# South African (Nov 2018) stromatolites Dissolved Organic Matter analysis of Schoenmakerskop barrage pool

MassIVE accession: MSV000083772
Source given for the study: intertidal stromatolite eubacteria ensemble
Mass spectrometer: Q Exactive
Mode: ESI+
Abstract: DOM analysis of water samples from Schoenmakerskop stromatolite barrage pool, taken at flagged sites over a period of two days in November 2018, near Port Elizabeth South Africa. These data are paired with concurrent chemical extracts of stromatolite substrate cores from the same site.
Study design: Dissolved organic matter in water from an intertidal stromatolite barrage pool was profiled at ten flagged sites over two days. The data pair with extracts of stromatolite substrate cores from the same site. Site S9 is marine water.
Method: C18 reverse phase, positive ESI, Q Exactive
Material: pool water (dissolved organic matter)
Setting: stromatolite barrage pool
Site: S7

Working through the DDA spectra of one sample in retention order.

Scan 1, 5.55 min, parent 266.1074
Top	266.1068 [C11H16N5OS+ precursor] 180.0338 [C6H6N5S+ (C5H10O lost)]
High	248.0963 [C11H14N5S+ (H2O lost)] 198.0443 [C6H8N5OS+ (C5H8 lost)] 121.0509 [C5H5N4+ (C6H11NOS lost)]
Mid	251.0835 210.0444 [C7H8N5OS+ (C4H8 lost)] 192.0337 [C7H6N5S+ (C4H10O lost)] 183.0210 152.0567 [C5H6N5O+ (C6H10S lost)] 151.0073 [C5H3N4S+ (C6H13NO lost)]
Low	248.1330 234.1117 234.0776 230.0807 207.1378 206.1191 195.0208 189.1134 [C10H13N4+ (CH3NOS lost)] 181.0179 165.0230 [C6H5N4S+ (C5H11NO lost)] 164.1058 164.0571 151.0486 135.0536 131.0854 122.0964 105.0700
What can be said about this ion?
Likely formula C11H15N5OS ([M+H]+, ion C11H16N5OS+). Likely class: Imidazopyrimidines. Estimated probability 0.94.
Candidates for C11H15N5OS [M+H]+, with the chance of each: CC(C)=CCNc1nc(S(C)=O)nc2nc[nH]c12 (in silico) (0.21) | not listed (0.79)

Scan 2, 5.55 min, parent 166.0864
Top	166.0862 [C9H12NO2+ precursor] 148.0756 [C9H10NO+ (H2O lost)]
Mid	133.0522 131.0491 [C9H7O+ (H2O + NH3 lost)] 120.0808 [C8H10N+ (CH2O2 lost)] 103.0543 [C8H7+ (CH5NO2 lost)]
Low	151.0628 148.0399 146.0601 138.0913 138.0548 134.0964 130.0652 124.0759
Annotation?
Likely formula C9H11NO2 ([M+H]+, ion C9H12NO2+). Estimated probability 0.90.

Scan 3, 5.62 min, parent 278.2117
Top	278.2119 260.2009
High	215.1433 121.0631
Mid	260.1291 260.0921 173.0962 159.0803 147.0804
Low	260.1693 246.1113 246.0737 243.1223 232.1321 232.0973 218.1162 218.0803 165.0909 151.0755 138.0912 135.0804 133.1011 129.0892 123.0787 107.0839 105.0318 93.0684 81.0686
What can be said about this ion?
No annotation.

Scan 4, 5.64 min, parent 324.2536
Top	198.1488 [C11H20NO2+ (C8H14O lost)]
High	266.2115 [C16H28NO2+ (C3H6O lost)] 238.1802 [C14H24NO2+ (C5H10O lost)] 170.1175 [C9H16NO2+ (C10H18O lost)] 142.0863 [C7H12NO2+ (C12H22O lost)] 130.0863 [C6H12NO2+ (C13H22O lost)]
Mid	324.2511 [C19H34NO3+ precursor] 306.1746 289.1102 240.1594 [C13H22NO3+ (C6H12 lost)] 218.1171 210.1491 [C12H20NO2+ (C7H14O lost)] 197.1412 196.1332 [C11H18NO2+ (C8H16O lost)] 172.0968 [C8H14NO3+ (C11H20 lost)] 154.0862 [C8H12NO2+ (C11H22O lost)] 124.0757 [C7H10NO+] 115.0753 [C6H11O2+] 112.0757 [C6H10NO+] 95.0866 87.0452
Low	289.1431 275.1035 246.1128 182.1176 152.1065 107.0855 86.0612
Which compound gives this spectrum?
The ion is C19H34NO3+. Estimated probability 0.99.

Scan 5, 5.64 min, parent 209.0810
Top	209.0807 [C11H13O4+ precursor]
Mid	194.0572 [C10H10O4+•] 191.1430 181.0495 [C9H9O4+ (C2H4 lost)] 166.0624 [C9H10O3+•] 165.0546 [C9H9O3+ (C2H4O lost)] 153.0909 [C9H13O2+ (C2O2 lost)] 149.0961 109.0648 [C7H9O+ (C4H4O3 lost)] 95.0491 [C6H7O+ (C5H6O3 lost)]
Low	191.1064 176.0468 [C10H8O3+•] 163.1117 153.0547 [C8H9O3+ (C3H4O lost)] 151.1117 151.0753 [C9H11O2+ (C2H2O2 lost)] 148.0518 [C9H8O2+•] 145.1011 137.0596 [C8H9O2+ (C3H4O2 lost)] 135.0803 [C9H11O+ (C2H2O3 lost)] 123.0804 121.1011 121.0648 [C8H9O+ (C3H4O3 lost)] 120.0569 [C8H8O+•] 107.0855 [C8H11+ (C3H2O4 lost)] 99.0440 [C5H7O2+ (C6H6O2 lost)] 93.0699 [C7H9+ (C4H4O4 lost)] 91.0542 [C7H7+ (C4H6O4 lost)]
Identity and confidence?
The ion is C11H13O4+. Estimated probability 1.00.

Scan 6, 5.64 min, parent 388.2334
Top	189.1273 [C13H17O+ (C6H17NO6 lost)] 149.0961 [C10H13O+] 147.1168 [C11H15+]
High	135.0804 [C9H11O+] 131.0855 [C10H11+] 107.0855 [C8H11+]
Mid	207.1379 [C13H19O2+ (C6H15NO5 lost)] 171.1167 [C13H15+] 145.1012 137.0960 [C9H13O+] 123.0804 121.1012 119.0855 [C9H11+] 113.0597 [C6H9O2+] 109.0648 [C7H9O+] 105.0699 [C8H9+] 95.0855 [C7H11+] 93.0699 [C7H9+] 81.0700 [C6H9+]
Low	225.1482 [C13H21O3+ (C6H13NO4 lost)] 209.1169 [C12H17O3+ (C7H17NO4 lost)] 167.1067 [C10H15O2+] 165.1272 147.0805 [C10H11O+] 95.0492 [C6H7O+] 91.0542 [C7H7+] 87.0442 75.0443 [C3H7O2+]
Which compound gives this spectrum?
Likely formula C19H30O7 ([M+NH4]+, ion C19H34NO7+). Estimated probability 0.98.

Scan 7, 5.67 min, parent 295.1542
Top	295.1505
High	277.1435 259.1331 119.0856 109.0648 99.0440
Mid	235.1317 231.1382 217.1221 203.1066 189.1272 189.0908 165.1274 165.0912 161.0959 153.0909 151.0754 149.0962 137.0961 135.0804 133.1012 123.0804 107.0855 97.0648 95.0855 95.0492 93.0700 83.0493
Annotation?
Unknown.

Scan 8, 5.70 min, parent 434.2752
Top	434.2763 [C21H40NO8+ precursor]
High	236.1494 [C10H22NO5+ (C11H18O3 lost)]
Mid	416.2643 [C21H38NO7+ (H2O lost)] 144.1020 [C7H14NO2+]
Low	417.1472 416.1756 399.1380 163.0753 [C10H11O2+] 162.1126 [C7H16NO3+] 158.0814 [C7H12NO3+] 155.0706 [C8H11O3+] 140.0706 [C7H10NO2+] 135.1168 [C10H15+] 135.0806 [C9H11O+] 133.1009 123.0802 121.1015 109.1013 [C8H13+] 109.0648 [C7H9O+] 107.0857 [C8H11+] 100.1121 [C6H14N+] 99.0441 [C5H7O2+] 97.0648 [C6H9O+] 95.0856 [C7H11+] 95.0492 [C6H7O+] 93.0700 [C7H9+] 87.0442 [C4H7O2+] 81.0700 [C6H9+]
Identity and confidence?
Level 4: C21H39NO8 | [M+H]+.

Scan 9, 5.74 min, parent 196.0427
Top	196.0428 [C9H10NO2S+ precursor] 120.0444 [C7H6NO+ (C2H4OS lost)]
Mid	178.0323 [C9H8NOS+ (H2O lost)] 164.0705 [C9H10NO2+ (S lost)]
Low	178.0493 168.0477 151.0212 [C8H7OS+ (CH3NO lost)] 150.0538 136.1202 136.0755 124.0757 123.0262 122.0600 114.0743 113.0709 92.0496
What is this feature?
The ion is C9H10NO2S+. Estimated probability 0.99.

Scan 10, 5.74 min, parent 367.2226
Top	303.2067 [C18H27N2O2+ (CH2O2 + H2O lost)]
High	367.2215 [C19H31N2O5+ precursor] 321.2173 [C18H29N2O3+ (CH2O2 lost)]
Mid	304.1909 [C18H26NO3+ (CH5NO2 lost)] 286.1799 [C18H24NO2+ (CH7NO3 lost)] 276.1957 [C17H26NO2+ (C2H5NO3 lost)] 252.1593 [C14H22NO3+ (C5H9NO2 lost)] 234.1489 [C14H20NO2+ (C5H11NO3 lost)] 154.0863 [C8H12NO2+] 116.0705 [C5H10NO2+]
Low	350.1992 349.2061 349.1631 331.1932 165.0907 161.1073 123.0804 121.1010 119.0856 109.1010 109.0648 [C7H9O+] 107.0855 [C8H11+] 99.0440 95.0855 [C7H11+] 95.0492 [C6H7O+] 93.0699 84.0809 [C5H10N+] 81.0700
Annotation?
The ion is C19H31N2O5+. Estimated probability 0.96.

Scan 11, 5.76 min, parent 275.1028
Top	257.0923 [C14H13N2O3+ (H2O lost)] 214.0863 [C13H12NO2+ (CH3NO2 lost)]
High	275.1031 [C14H15N2O4+ precursor] 229.0974 [C13H13N2O2+ (CH2O2 lost)]
Mid	230.1176 201.1026 [C12H13N2O+ (C2H2O3 lost)] 189.1026 [C11H13N2O+ (C3H2O3 lost)] 186.0917 [C12H12NO+ (C2H3NO3 lost)]
Low	258.1133 257.1142 247.1105 240.1316 229.0646 215.1428 215.1073 202.0859 191.0451 188.0703 187.1117 159.1165 158.0965 147.1167 145.1008 133.1012 119.0855 107.0855 99.0442 95.0492
Annotation?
Likely formula C14H14N2O4 ([M+H]+, ion C14H15N2O4+). Estimated probability 0.77.

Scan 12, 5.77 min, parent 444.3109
Top	444.3117 [C27H42NO4+ precursor]
Mid	426.2999 [C27H40NO3+ (H2O lost)] 408.2896 [C27H38NO2+ (2 H2O lost)]
Low	409.1954 409.1394 391.1754 381.1502 363.1420 165.0910 [C10H13O2+] 161.0963 [C11H13O+] 149.0962 [C10H13O+] 137.0595 [C8H9O2+] 135.0802 [C9H11O+] 125.0598 [C7H9O2+] 123.0803 119.0855 [C9H11+] 114.0914 [C6H12NO+] 109.1012 [C8H13+] 109.0648 [C7H9O+] 107.0855 [C8H11+] 105.0701 [C8H9+] 99.0442 [C5H7O2+] 97.0648 [C6H9O+] 95.0856 [C7H11+] 95.0491 [C6H7O+] 93.0701 [C7H9+] 83.0493 [C5H7O+] 81.0700 [C6H9+]
What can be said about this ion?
The ion is C27H42NO4+. Likely class: Steroids and steroid derivatives. Estimated probability 1.00.

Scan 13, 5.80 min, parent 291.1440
Top	101.0597 [C5H9O2+ (C8H14O5 lost)]
High	87.0441 [C4H7O2+] 83.0493 [C5H7O+]
Mid	187.0965 [C9H15O4+ (C4H8O3 lost)] 169.0860 [C9H13O3+ (C4H10O4 lost)] 105.0546 [C4H9O3+ (C9H14O4 lost)]
Low	273.1858 273.1503 273.1208 248.1034 205.1079 191.0912 173.0807 157.1010 155.0703 145.1011 119.0850 119.0703 109.0648 107.0855 99.0441 95.0856 95.0491 85.0649
Which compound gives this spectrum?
Likely formula C13H22O7 ([M+H]+, ion C13H23O7+). Estimated probability 0.99.

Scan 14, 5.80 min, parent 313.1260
Top	313.1252 [C13H22NaO7+ precursor]
High	227.0890 [C9H16NaO5+ (C4H6O2 lost)]
Mid	213.0733 [C8H14NaO5+ (C5H8O2 lost)] 209.0784 [C9H14NaO4+ (C4H8O3 lost)]
Low	295.1512 277.1432 217.1225 195.0628 [C8H12NaO4+ (C5H10O3 lost)] 161.0959 [C11H13O+ (C2H9NaO6 lost)] 151.0754 [C9H11O2+ (C4H11NaO5 lost)] 137.0960 [C9H13O+ (C4H9NaO6 lost)] 135.0803 [C9H11O+ (C4H11NaO6 lost)] 133.1009 127.0367 [C4H8NaO3+ (C9H14O4 lost)] 125.0960 [C8H13O+ (C5H9NaO6 lost)] 125.0597 [C7H9O2+ (C6H13NaO5 lost)] 123.0804 119.0855 [C9H11+ (C4H11NaO7 lost)] 111.0803 [C7H11O+] 109.0648 [C7H9O+] 107.0855 [C8H11+] 105.0698 [C8H9+] 99.0440 [C5H7O2+] 97.0648 [C6H9O+] 95.0855 [C7H11+] 95.0491 [C6H7O+] 93.0698 [C7H9+] 81.0701 [C6H9+]
Which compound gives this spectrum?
Likely formula C13H22O7 ([M+Na]+, ion C13H22NaO7+). Estimated probability 0.97.

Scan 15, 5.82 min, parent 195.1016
Top	177.0910 [C11H13O2+ (H2O lost)] 149.0961 [C10H13O+ (CH2O2 lost)] 135.0804 [C9H11O+ (C2H4O2 lost)] 107.0855 [C8H11+ (C3H4O3 lost)]
High	195.1015 [C11H15O3+ precursor] 153.0910 [C9H13O2+ (C2H2O lost)] 149.0233 131.0855 [C10H11+ (CH2O2 + H2O lost)] 121.1011 105.0699 [C8H9+ (C3H6O3 lost)] 93.0699 [C7H9+ (C4H6O3 lost)] 91.0542 [C7H7+ (C4H8O3 lost)]
Mid	177.1268 162.0675 137.0960 135.1167 125.0961 121.0648 [C8H9O+ (C3H6O2 lost)] 119.0855 [C9H11+ (C2H4O3 lost)] 117.0697 [C9H9+ (C2H6O3 lost)] 111.0440 [C6H7O2+ (C5H8O lost)] 109.0648 [C7H9O+ (C4H6O2 lost)] 107.0491 [C7H7O+ (C4H8O2 lost)] 95.0855 [C7H11+ (C4H4O3 lost)] 95.0491 83.0492 81.0700 [C6H9+ (C5H6O3 lost)] 79.0544 [C6H7+ (C5H8O3 lost)]
What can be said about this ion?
Level 3: related to the [M+H]+ ion of Terrecyclic Acid, C=C1C(=O)CC2C3CCC(C(=O)O)C12CC3(C)C, with -C4H6 (-54.0470 Da). Likely C11H14O3, observed as [M+H]+. The formula is firmer than the structure.

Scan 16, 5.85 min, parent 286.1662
Top	148.0617
High	286.1667 [C14H24NO5+ precursor] 85.0285 [C4H5O2+]
Mid	268.1562 251.1279 [C14H19O4+ (H2O + NH3 lost)] 227.1277 [C12H19O4+ (C2H5NO lost)] 151.1117 [C10H15O+ (C4H9NO4 lost)] 136.0618 133.1011 109.0648 [C7H9O+ (C7H15NO4 lost)]
Low	269.1382 254.0845 251.1640 233.1176 223.1329 205.1223 191.1066 163.1117 125.0960 [C8H13O+ (C6H11NO4 lost)] 123.1168 121.1011 109.1012 107.0855 105.0699 [C8H9+ (C6H15NO5 lost)] 97.1012 95.0491 93.0699 81.0700
What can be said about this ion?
Level 3: CAR 7:2;O | C14H23NO5 | [M+H]+.

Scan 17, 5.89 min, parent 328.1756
Top	246.1126 [C14H16NO3+ (C2H10O3 lost)] 218.1176 [C13H16NO2+ (C3H10O4 lost)] 116.0706
High	311.1487 [C16H23O6+ (NH3 lost)] 310.2026 296.1497 [C15H22NO5+ (CH4O lost)] 293.1383 [C16H21O5+ (H2O + NH3 lost)] 292.1909 282.1070 275.1278 [C16H19O4+ (2 H2O + NH3 lost)] 264.1233 [C14H18NO4+ (C2H8O2 lost)] 251.1279 [C14H19O4+ (C2H7NO2 lost)] 233.1174 [C14H17O3+ (C2H9NO3 lost)] 120.0808
Mid	293.1744 279.1228 [C15H19O5+ (CH7NO lost)] 265.1435 [C15H21O4+ (CH5NO2 lost)] 247.1328 [C15H19O3+ (CH7NO3 lost)] 205.1223 [C13H17O2+ (C3H9NO4 lost)] 165.0912 [C10H13O2+ (C6H13NO4 lost)] 137.0597 [C8H9O2+ (C8H17NO4 lost)] 121.0842 109.0649 [C7H9O+] 107.0856 [C8H11+] 99.0441 [C5H7O2+] 95.0855 [C7H11+] 95.0492 [C6H7O+] 93.0699 [C7H9+]
What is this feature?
The ion is C16H26NO6+. Estimated probability 0.98.

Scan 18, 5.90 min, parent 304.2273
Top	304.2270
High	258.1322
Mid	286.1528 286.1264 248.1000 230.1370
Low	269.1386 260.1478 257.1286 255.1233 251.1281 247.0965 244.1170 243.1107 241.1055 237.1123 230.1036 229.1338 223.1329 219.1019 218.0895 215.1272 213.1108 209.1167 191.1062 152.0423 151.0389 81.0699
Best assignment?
Not annotated.

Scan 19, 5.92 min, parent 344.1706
Top	225.1122 [C12H17O4+ (C4H9NO3 lost)]
High	207.1015 [C12H15O3+ (C4H11NO4 lost)]
Mid	309.1696 309.1331 [C16H21O6+ (H2O + NH3 lost)] 291.1590 267.1225 [C14H19O5+ (C2H7NO2 lost)] 257.0725 249.1122 [C14H17O4+ (C2H9NO3 lost)] 231.1017 [C14H15O3+ (C2H11NO4 lost)] 189.0908 [C12H13O2+ (C4H13NO5 lost)] 179.1066 [C11H15O2+ (C5H11NO5 lost)] 165.0910 [C10H13O2+ (C6H13NO5 lost)] 161.0960 [C11H13O+ (C5H13NO6 lost)] 147.0804 [C10H11O+ (C6H15NO6 lost)] 129.0181 [C5H5O4+] 127.0753 [C7H11O2+] 125.0960 [C8H13O+] 123.0803 109.1012 [C8H13+] 109.0648 [C7H9O+] 107.0855 [C8H11+] 99.0440 [C5H7O2+] 97.1012 [C7H13+] 97.0648 [C6H9O+] 95.0855 [C7H11+] 95.0491 [C6H7O+] 81.0700 [C6H9+]
Low	137.0961 [C9H13O+]
Best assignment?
Likely formula C16H22O7 ([M+NH4]+, ion C16H26NO7+). Estimated probability 0.97.

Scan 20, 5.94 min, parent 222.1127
Top	148.0756 [C9H10NO+ (C3H6O2 lost)] 105.0699 [C8H9+ (C4H7NO3 lost)]
High	222.1123 [C12H16NO3+ precursor]
Mid	208.0968 [C11H14NO3+ (CH2 lost)] 122.0964 [C8H12N+ (C4H4O3 lost)]
Low	204.1011 190.0861 130.0651 119.0490 119.0340 103.0542 101.0233
Best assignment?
Likely formula C12H15NO3 ([M+H]+, ion C12H16NO3+). Likely class: Fatty Acyls. Estimated probability 1.00.
Candidates for C12H15NO3 [M+H]+, with the chance of each: methyl 3-oxo-3-(2-phenylethylamino)propanoate, COC(=O)CC(=O)NCCc1ccccc1 (0.18) | O=C(O)CCC(=O)NCCc1ccccc1 (0.04) | not listed (0.78)
